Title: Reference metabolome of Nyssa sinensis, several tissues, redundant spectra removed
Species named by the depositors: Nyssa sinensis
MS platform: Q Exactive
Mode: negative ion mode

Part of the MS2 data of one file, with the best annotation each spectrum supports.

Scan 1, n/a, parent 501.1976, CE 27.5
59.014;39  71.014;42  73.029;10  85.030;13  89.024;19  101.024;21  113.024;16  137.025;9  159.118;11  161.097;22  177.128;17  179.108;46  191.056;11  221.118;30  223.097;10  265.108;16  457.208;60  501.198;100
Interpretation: C23H33O12-; most likely C23H34O12 as [M-H]-. No structure assigned.
Annotated peaks: 501.198 precursor; 457.208 C22H33O10- (CO2 lost); 265.108 C14H17O5-; 223.097 C12H15O4-; 221.118 C13H17O3-; 191.056 C7H11O6-; 179.108 C11H15O2-; 177.128 C12H17O-; 161.097 C11H13O-; 159.118 C12H15-; 137.025 C7H5O3-; 113.024 C5H5O3-; 101.024 C4H5O3-; 89.024 C3H5O3-; 85.030 C4H5O2-; 73.029 C3H5O2-; 71.014 C3H3O2-; 59.014 C2H3O2-

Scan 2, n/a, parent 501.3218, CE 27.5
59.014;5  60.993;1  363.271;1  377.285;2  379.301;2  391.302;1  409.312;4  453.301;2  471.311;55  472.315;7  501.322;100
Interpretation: The ion is C30H45O6-.
Annotated peaks: 501.322 precursor; 471.311 C29H43O5- (CH2O lost); 453.301 C29H41O4- (CH4O2 lost); 409.312 C28H41O2- (C2H4O4 lost); 379.301 C27H39O- (C3H6O5 lost); 59.014 C2H3O2-

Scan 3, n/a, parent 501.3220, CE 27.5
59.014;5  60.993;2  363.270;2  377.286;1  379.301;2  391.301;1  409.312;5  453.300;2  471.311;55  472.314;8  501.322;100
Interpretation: The ion is C30H45O6-.
Annotated peaks: 501.322 precursor; 471.311 C29H43O5- (CH2O lost); 409.312 C28H41O2- (C2H4O4 lost); 59.014 C2H3O2-

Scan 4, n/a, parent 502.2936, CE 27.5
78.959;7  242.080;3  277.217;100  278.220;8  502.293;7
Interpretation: C25H45NO7P-; most likely C25H46NO7P as [M-H]-. No structure assigned. Likely class: Glycerophospholipids.
Annotated peaks: 502.293 precursor; 277.217 C18H29O2-; 78.959 O3P-
Chance of each structure for C25H46NO7P [M-H]-: CCC=CCC=CCC=CCCCCCCCC(=O)OCC(O)COP(=O)(O)OCCN(C)C 0.43; something else 0.57

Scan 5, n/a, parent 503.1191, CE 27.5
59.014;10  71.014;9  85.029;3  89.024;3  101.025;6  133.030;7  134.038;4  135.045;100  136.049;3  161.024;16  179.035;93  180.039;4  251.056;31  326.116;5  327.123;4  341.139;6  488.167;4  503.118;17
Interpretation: The ion is C24H23O12-.
Annotated peaks: 503.118 precursor; 251.056 C12H11O6-; 179.035 C9H7O4-; 161.024 C9H5O3-; 135.045 C8H7O2-; 133.030 C8H5O2-; 101.025 C4H5O3-; 71.014 C3H3O2-; 59.014 C2H3O2-

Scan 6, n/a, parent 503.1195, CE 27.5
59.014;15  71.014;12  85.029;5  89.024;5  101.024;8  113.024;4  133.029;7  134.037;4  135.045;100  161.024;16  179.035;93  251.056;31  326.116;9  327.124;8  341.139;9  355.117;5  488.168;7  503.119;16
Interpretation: The ion is C24H23O12-. Likely class: Cinnamic acids and derivatives.
Annotated peaks: 503.119 precursor; 341.139 C20H21O5- (C4H2O7 lost); 327.124 C19H19O5- (C5H4O7 lost); 251.056 C12H11O6-; 179.035 C9H7O4-; 161.024 C9H5O3-; 135.045 C8H7O2-; 133.029 C8H5O2-; 113.024 C5H5O3-; 101.024 C4H5O3-; 89.024 C3H5O3-; 85.029 C4H5O2-; 71.014 C3H3O2-; 59.014 C2H3O2-

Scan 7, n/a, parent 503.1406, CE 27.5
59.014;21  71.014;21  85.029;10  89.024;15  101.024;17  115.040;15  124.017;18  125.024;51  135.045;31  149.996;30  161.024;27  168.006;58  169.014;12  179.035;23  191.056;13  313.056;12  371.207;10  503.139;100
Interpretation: Best ion formula, uncertain: C21H27O14-.
Annotated peaks: 503.139 precursor; 313.056 C13H13O9- (C8H14O5 lost); 191.056 C7H11O6-; 179.035 C9H7O4-; 169.014 C7H5O5-; 168.006 C7H4O5-•; 161.024 C9H5O3-; 135.045 C8H7O2-; 125.024 C6H5O3-; 124.017 C6H4O3-•; 115.040 C5H7O3-; 101.024 C4H5O3-; 89.024 C3H5O3-; 85.029 C4H5O2-; 71.014 C3H3O2-; 59.014 C2H3O2-

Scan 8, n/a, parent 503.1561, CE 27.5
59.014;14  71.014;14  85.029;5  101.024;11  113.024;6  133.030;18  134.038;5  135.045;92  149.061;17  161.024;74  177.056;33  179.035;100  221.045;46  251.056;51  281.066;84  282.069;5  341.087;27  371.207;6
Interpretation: C25H27O11-; most likely C25H28O11 as [M-H]-. No structure assigned.
Annotated peaks: 341.087 C15H17O9- (C10H10O2 lost); 281.066 C13H13O7-; 251.056 C12H11O6-; 221.045 C11H9O5-; 179.035 C9H7O4-; 177.056 C10H9O3-; 161.024 C9H5O3-; 149.061 C9H9O2-; 135.045 C8H7O2-; 133.030 C8H5O2-; 113.024 C5H5O3-; 101.024 C4H5O3-; 85.029 C4H5O2-; 71.014 C3H3O2-; 59.014 C2H3O2-

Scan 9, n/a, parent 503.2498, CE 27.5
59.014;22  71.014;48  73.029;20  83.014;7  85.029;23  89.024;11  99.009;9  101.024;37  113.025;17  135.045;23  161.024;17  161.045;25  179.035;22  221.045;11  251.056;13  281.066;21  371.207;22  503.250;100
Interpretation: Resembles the [M-H]- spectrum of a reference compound (CC1(C)C2CC=C(COC3OC(COC4OCC(O)(CO)C4O)C(O)C(O)C3O)C1C2, m/z 445.2079); the precursor differs by +C3H6O. So [M-H]- of C24H40O11. The scaffold is a hypothesis.
Annotated peaks: 503.250 precursor; 371.207 C19H31O7- (C5H8O4 lost); 161.045 C6H9O5-; 113.025 C5H5O3-; 101.024 C4H5O3-; 99.009 C4H3O3-; 89.024 C3H5O3-; 85.029 C4H5O2-; 83.014 C4H3O2-; 73.029 C3H5O2-; 71.014 C3H3O2-; 59.014 C2H3O2-

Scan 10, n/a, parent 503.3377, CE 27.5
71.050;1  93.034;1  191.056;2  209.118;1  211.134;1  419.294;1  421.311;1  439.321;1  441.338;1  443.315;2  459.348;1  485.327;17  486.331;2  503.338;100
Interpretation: The ion is C30H47O6-.
Annotated peaks: 503.338 precursor; 485.327 C30H45O5- (H2O lost); 459.348 C29H47O4- (CO2 lost); 441.338 C29H45O3- (CH2O3 lost); 421.311 C29H41O2- (CH6O4 lost); 211.134 C12H19O3-; 191.056 C7H11O6-; 71.050 C4H7O-

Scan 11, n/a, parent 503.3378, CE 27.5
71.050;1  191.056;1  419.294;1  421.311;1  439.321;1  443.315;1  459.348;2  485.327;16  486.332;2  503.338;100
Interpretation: The ion is C30H47O6-. Likely class: Prenol lipids.
Annotated peaks: 503.338 precursor; 485.327 C30H45O5- (H2O lost); 459.348 C29H47O4- (CO2 lost); 421.311 C29H41O2- (CH6O4 lost); 191.056 C7H11O6-; 71.050 C4H7O-

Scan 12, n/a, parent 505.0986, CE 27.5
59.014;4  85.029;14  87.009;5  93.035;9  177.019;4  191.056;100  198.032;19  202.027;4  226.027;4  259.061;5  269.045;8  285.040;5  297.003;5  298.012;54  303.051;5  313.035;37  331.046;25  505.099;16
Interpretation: The ion is C23H21O13-.
Annotated peaks: 505.099 precursor; 331.046 C16H11O8- (C7H10O5 lost); 313.035 C16H9O7- (C7H12O6 lost); 303.051 C15H11O7-; 285.040 C15H9O6-; 269.045 C15H9O5-; 259.061 C14H11O5-; 191.056 C7H11O6-; 177.019 C9H5O4-; 93.035 C6H5O-; 87.009 C3H3O3-; 85.029 C4H5O2-

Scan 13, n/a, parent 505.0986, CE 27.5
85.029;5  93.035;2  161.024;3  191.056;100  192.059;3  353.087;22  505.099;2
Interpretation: C23H21O13-; most likely C23H22O13 as [M-H]-. No structure assigned.
Annotated peaks: 505.099 precursor; 353.087 C16H17O9- (C7H4O4 lost); 191.056 C7H11O6-; 85.029 C4H5O2-
Chance of each structure for C23H22O13 [M-H]-: 4-Galloylchlorogenic acid, O=C(C=Cc1ccc(O)c(O)c1)OC1CC(O)(C(=O)O)CC(O)C1OC(=O)c1cc(O)c(O)c(O)c1 0.11; O=C(C=Cc1ccc(O)c(O)c1)OC1CCC(O)(C(=O)O)C(O)C1OC(=O)c1cc(O)c(O)c(O)c1 0.05; O=C(C=Cc1ccc(O)c(O)c1)OC1CC(O)(C(=O)O)CC(OC(=O)c2cc(O)c(O)c(O)c2)C1O (in silico) 0.03; something else 0.81

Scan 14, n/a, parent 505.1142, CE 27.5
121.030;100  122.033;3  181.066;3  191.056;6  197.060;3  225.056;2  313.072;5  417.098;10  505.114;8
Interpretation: Best ion formula, uncertain: C27H21O10-.
Annotated peaks: 505.114 precursor; 417.098 C24H17O7- (C3H4O3 lost); 313.072 C17H13O6- (C10H8O4 lost); 191.056 C7H11O6-; 121.030 C7H5O2-

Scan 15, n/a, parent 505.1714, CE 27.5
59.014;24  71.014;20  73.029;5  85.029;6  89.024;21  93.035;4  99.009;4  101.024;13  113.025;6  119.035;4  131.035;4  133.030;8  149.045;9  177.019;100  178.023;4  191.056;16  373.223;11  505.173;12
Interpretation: C25H29O11-; most likely C25H30O11 as [M-H]-. No structure assigned.
Annotated peaks: 505.173 precursor; 191.056 C7H11O6-; 177.019 C9H5O4-; 149.045 C5H9O5-; 133.030 C8H5O2-; 131.035 C5H7O4-; 113.025 C5H5O3-; 101.024 C4H5O3-; 89.024 C3H5O3-; 85.029 C4H5O2-; 73.029 C3H5O2-; 71.014 C3H3O2-; 59.014 C2H3O2-

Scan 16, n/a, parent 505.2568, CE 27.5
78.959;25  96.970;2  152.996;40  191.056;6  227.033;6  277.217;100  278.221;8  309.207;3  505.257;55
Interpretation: Lipid: LPG 18:3 (C24H43O9P, [M-H]-). The chain is known only by its carbons and double bonds.
Annotated peaks: 505.257 precursor; 277.217 C18H29O2-; 227.033 C6H12O7P-; 191.056 C7H11O6-; 152.996 C3H6O5P-; 78.959 O3P-

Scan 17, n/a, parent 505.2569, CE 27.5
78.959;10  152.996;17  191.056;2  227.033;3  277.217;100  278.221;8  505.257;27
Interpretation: Fragments are those of a lysophosphatidylglycerol. Mass fits LPG 18:3, C24H43O9P, as [M-H]-. The chain is known only by its carbons and double bonds.
Annotated peaks: 505.257 precursor; 277.217 C18H29O2-; 152.996 C3H6O5P-; 78.959 O3P-

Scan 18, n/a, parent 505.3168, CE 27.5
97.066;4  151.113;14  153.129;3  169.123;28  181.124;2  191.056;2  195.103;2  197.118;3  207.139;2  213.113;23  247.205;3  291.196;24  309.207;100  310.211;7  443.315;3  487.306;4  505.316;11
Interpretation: Unassigned.

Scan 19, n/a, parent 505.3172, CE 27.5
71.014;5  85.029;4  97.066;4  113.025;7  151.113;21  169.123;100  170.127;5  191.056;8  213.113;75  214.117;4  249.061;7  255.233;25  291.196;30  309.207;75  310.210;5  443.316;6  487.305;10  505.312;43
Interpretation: Level 4: C29H46O7 | [M-H]-.
Annotated peaks: 443.316 C28H43O4- (CH2O3 lost); 309.207 C18H29O4- (C11H16O3 lost); 291.196 C18H27O3-; 255.233 C16H31O2-; 213.113 C11H17O4-; 191.056 C7H11O6-; 169.123 C10H17O2-; 151.113 C10H15O-; 113.025 C5H5O3-; 97.066 C6H9O-; 71.014 C3H3O2-

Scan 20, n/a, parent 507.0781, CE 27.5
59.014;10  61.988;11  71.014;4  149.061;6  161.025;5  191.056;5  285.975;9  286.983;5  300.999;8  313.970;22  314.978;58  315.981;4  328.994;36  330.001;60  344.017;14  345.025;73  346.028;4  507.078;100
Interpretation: The ion is C22H19O14-.
Annotated peaks: 507.078 precursor; 345.025 C16H9O9- (C6H10O5 lost); 191.056 C7H11O6-; 161.025 C9H5O3-; 149.061 C9H9O2-; 71.014 C3H3O2-; 59.014 C2H3O2-

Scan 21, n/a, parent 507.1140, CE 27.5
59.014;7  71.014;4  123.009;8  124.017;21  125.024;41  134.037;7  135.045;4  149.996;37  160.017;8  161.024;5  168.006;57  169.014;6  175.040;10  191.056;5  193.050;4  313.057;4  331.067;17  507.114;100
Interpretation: C23H23O13-; most likely C23H24O13 as [M-H]-. No structure assigned.
Annotated peaks: 507.114 precursor; 331.067 C13H15O10- (C10H8O3 lost); 313.057 C13H13O9- (C10H10O4 lost); 193.050 C10H9O4-; 191.056 C7H11O6-; 175.040 C10H7O3-; 169.014 C7H5O5-; 168.006 C7H4O5-•; 161.024 C9H5O3-; 135.045 C8H7O2-; 134.037 C8H6O2-•; 125.024 C6H5O3-; 124.017 C6H4O3-•; 71.014 C3H3O2-; 59.014 C2H3O2-

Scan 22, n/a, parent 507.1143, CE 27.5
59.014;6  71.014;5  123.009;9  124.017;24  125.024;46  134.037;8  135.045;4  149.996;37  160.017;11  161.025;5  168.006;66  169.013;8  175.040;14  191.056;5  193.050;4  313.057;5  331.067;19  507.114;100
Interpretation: The ion is C23H23O13-.
Annotated peaks: 507.114 precursor; 331.067 C13H15O10- (C10H8O3 lost); 313.057 C13H13O9- (C10H10O4 lost); 193.050 C10H9O4-; 191.056 C7H11O6-; 175.040 C10H7O3-; 168.006 C7H4O5-•; 161.025 C9H5O3-; 135.045 C8H7O2-; 134.037 C8H6O2-•; 125.024 C6H5O3-; 124.017 C6H4O3-•; 71.014 C3H3O2-; 59.014 C2H3O2-

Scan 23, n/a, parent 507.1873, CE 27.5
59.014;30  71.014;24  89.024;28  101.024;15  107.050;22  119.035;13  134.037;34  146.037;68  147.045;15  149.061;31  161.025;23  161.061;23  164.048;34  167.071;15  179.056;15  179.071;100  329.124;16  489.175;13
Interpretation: C25H31O11-; most likely C25H32O11 as [M-H]-. No structure assigned.
Annotated peaks: 179.071 C10H11O3-; 179.056 C6H11O6-; 167.071 C9H11O3-; 164.048 C9H8O3-•; 161.061 C10H9O2-; 161.025 C9H5O3-; 149.061 C9H9O2-; 147.045 C9H7O2-; 146.037 C9H6O2-•; 134.037 C8H6O2-•; 119.035 C4H7O4-; 107.050 C7H7O-; 101.024 C4H5O3-; 89.024 C3H5O3-; 71.014 C3H3O2-; 59.014 C2H3O2-

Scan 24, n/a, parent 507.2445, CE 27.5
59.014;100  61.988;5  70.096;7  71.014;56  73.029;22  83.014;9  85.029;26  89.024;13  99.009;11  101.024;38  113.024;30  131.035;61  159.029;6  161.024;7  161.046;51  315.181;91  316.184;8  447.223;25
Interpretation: C23H39O12-; most likely C21H36O10 as [M+CH3COO]-. No structure assigned. Likely class: Prenol lipids.
Annotated peaks: 447.223 C21H35O10- (C2H4O2 lost); 315.181 C16H27O6- (C7H12O6 lost); 161.046 C6H9O5-; 161.024 C9H5O3-; 159.029 C6H7O5-; 131.035 C5H7O4-; 113.024 C5H5O3-; 101.024 C4H5O3-; 99.009 C4H3O3-; 89.024 C3H5O3-; 85.029 C4H5O2-; 83.014 C4H3O2-; 73.029 C3H5O2-; 71.014 C3H3O2-; 59.014 C2H3O2-

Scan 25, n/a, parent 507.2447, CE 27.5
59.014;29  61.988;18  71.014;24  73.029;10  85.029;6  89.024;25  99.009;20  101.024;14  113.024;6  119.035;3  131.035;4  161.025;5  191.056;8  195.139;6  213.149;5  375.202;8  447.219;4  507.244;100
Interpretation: The ion is C23H39O12-.
Annotated peaks: 507.244 precursor; 375.202 C18H31O8- (C5H8O4 lost); 213.149 C12H21O3-; 195.139 C12H19O2-; 191.056 C7H11O6-; 161.025 C9H5O3-; 131.035 C5H7O4-; 119.035 C4H7O4-; 113.024 C5H5O3-; 101.024 C4H5O3-; 99.009 C4H3O3-; 89.024 C3H5O3-; 85.029 C4H5O2-; 73.029 C3H5O2-; 71.014 C3H3O2-; 59.014 C2H3O2-

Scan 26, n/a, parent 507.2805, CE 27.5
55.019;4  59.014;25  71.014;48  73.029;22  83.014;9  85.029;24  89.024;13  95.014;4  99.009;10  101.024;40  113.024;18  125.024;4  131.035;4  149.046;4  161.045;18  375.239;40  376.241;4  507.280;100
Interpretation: C24H43O11-; most likely C24H44O11 as [M-H]-. No structure assigned.
Annotated peaks: 507.280 precursor; 375.239 C19H35O7- (C5H8O4 lost); 161.045 C6H9O5-; 149.046 C5H9O5-; 131.035 C5H7O4-; 125.024 C6H5O3-; 113.024 C5H5O3-; 101.024 C4H5O3-; 99.009 C4H3O3-; 95.014 C5H3O2-; 89.024 C3H5O3-; 85.029 C4H5O2-; 83.014 C4H3O2-; 73.029 C3H5O2-; 71.014 C3H3O2-; 59.014 C2H3O2-; 55.019 C3H3O-

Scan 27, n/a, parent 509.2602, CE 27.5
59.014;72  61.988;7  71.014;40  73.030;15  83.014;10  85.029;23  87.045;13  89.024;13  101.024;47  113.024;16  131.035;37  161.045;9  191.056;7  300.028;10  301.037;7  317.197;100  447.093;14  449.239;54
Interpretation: The ion is C23H41O12-.
Annotated peaks: 449.239 C21H37O10- (C2H4O2 lost); 317.197 C16H29O6- (C7H12O6 lost); 191.056 C7H11O6-; 161.045 C6H9O5-; 131.035 C5H7O4-; 113.024 C5H5O3-; 101.024 C4H5O3-; 89.024 C3H5O3-; 87.045 C4H7O2-; 85.029 C4H5O2-; 83.014 C4H3O2-; 73.030 C3H5O2-; 71.014 C3H3O2-; 59.014 C2H3O2-

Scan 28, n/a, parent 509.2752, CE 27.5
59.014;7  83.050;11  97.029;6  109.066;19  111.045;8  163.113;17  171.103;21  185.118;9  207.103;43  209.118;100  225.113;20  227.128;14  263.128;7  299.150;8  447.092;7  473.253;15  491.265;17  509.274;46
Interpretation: C27H41O9-; most likely C27H42O9 as [M-H]-. No structure assigned.
Annotated peaks: 509.274 precursor; 491.265 C27H39O8- (H2O lost); 299.150 C15H23O6-; 227.128 C12H19O4-; 225.113 C12H17O4-; 209.118 C12H17O3-; 207.103 C12H15O3-; 185.118 C10H17O3-; 171.103 C9H15O3-; 163.113 C11H15O-; 111.045 C6H7O2-; 109.066 C7H9O-; 97.029 C5H5O2-; 83.050 C5H7O-; 59.014 C2H3O2-

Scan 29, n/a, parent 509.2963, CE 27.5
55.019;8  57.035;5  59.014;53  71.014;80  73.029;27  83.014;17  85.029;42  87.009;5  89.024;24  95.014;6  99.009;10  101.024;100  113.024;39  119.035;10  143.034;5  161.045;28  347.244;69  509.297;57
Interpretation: The ion is C24H45O11-.
Annotated peaks: 509.297 precursor; 347.244 C18H35O6- (C6H10O5 lost); 161.045 C6H9O5-; 143.034 C6H7O4-; 119.035 C4H7O4-; 113.024 C5H5O3-; 101.024 C4H5O3-; 99.009 C4H3O3-; 95.014 C5H3O2-; 89.024 C3H5O3-; 87.009 C3H3O3-; 85.029 C4H5O2-; 83.014 C4H3O2-; 73.029 C3H5O2-; 71.014 C3H3O2-; 59.014 C2H3O2-; 57.035 C3H5O-; 55.019 C3H3O-
